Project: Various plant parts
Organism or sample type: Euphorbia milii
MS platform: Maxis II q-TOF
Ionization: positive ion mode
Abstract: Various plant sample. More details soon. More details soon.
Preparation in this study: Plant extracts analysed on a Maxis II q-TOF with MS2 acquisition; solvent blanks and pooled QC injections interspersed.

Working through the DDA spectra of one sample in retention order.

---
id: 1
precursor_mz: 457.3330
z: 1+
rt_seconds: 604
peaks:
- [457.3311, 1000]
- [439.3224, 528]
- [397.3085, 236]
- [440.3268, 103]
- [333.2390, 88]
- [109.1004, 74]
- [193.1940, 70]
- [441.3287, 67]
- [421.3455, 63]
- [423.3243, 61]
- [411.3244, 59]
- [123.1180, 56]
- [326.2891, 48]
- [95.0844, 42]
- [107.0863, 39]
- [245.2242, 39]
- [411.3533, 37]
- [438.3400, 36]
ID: Ion formula probably C29H45O4+. Estimated probability 0.57.
Fragment ions: 95.0844 = C7H11+; 107.0863 = C8H11+; 109.1004 = C8H13+; 123.1180 = C9H15+; 193.1940 = C14H25+; 245.2242 = C18H29+; 333.2390 = C21H33O3+; 397.3085 = C27H41O2+; 411.3244 = C28H43O2+; 439.3224 = C29H43O3+; 457.3311 = C29H45O4+ precursor

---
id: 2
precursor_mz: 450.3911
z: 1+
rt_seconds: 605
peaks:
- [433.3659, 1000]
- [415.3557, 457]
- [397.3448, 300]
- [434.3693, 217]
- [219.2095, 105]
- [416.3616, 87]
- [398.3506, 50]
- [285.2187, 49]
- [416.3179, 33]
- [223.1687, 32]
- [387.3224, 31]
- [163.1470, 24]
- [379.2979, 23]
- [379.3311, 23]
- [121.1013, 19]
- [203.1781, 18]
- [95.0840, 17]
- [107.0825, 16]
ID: Ion C28H52NO3+, likely [M+NH4]+ of C28H48O3; structure open. Estimated probability 0.95.
Fragment ions: 219.2095 = C16H27+; 397.3448 = C28H45O+; 415.3557 = C28H47O2+; 433.3659 = C28H49O3+

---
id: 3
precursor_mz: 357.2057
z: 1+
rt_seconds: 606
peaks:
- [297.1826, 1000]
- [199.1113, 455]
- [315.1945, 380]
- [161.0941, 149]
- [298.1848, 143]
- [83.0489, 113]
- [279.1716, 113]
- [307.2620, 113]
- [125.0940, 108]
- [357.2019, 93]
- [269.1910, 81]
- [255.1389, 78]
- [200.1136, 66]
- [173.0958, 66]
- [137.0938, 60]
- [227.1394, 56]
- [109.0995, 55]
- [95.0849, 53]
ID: Composition C22H29O4+; not identified further. Estimated probability 0.99.
Fragment ions: 83.0489 = C5H7O+; 95.0849 = C7H11+; 109.0995 = C8H13+; 125.0940 = C8H13O+; 161.0941 = C11H13O+; 173.0958 = C12H13O+; 199.1113 = C14H15O+; 255.1389 = C17H19O2+; 269.1910 = C19H25O+; 279.1716 = C20H23O+; 297.1826 = C20H25O2+; 315.1945 = C20H27O3+; 357.2019 = C22H29O4+ precursor

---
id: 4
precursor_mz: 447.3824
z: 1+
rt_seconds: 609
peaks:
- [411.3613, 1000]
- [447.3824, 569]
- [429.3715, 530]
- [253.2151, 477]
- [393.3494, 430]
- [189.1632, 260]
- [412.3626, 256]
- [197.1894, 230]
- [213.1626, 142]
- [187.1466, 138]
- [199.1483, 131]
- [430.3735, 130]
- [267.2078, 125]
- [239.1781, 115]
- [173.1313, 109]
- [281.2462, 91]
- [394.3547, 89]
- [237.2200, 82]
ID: Composition C29H51O3+; not identified further. Estimated probability 0.97.
Fragment ions: 173.1313 = C13H17+; 187.1466 = C14H19+; 189.1632 = C14H21+; 197.1894 = C13H25O+; 199.1483 = C15H19+; 213.1626 = C16H21+; 237.2200 = C16H29O+; 239.1781 = C18H23+; 253.2151 = C16H29O2+; 281.2462 = C18H33O2+; 393.3494 = C29H45+; 411.3613 = C29H47O+; 429.3715 = C29H49O2+; 447.3824 = C29H51O3+ precursor

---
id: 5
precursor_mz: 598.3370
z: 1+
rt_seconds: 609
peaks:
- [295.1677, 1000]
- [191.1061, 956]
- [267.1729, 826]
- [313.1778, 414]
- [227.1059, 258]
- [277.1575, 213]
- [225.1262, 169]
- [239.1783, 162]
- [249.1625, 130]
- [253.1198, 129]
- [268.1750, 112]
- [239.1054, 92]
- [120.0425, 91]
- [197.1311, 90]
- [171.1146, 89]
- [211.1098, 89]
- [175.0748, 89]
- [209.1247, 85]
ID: Ion C34H48NO8+, likely [M+NH4]+ of C34H44O8; structure open. Estimated probability 0.95.
Fragment ions: 171.1146 = C13H15+; 175.0748 = C11H11O2+; 191.1061 = C12H15O2+; 197.1311 = C15H17+; 211.1098 = C15H15O+; 225.1262 = C16H17O+; 227.1059 = C15H15O2+; 239.1054 = C16H15O2+; 239.1783 = C18H23+; 249.1625 = C19H21+; 253.1198 = C17H17O2+; 267.1729 = C19H23O+; 277.1575 = C20H21O+; 295.1677 = C20H23O2+; 313.1778 = C20H25O3+
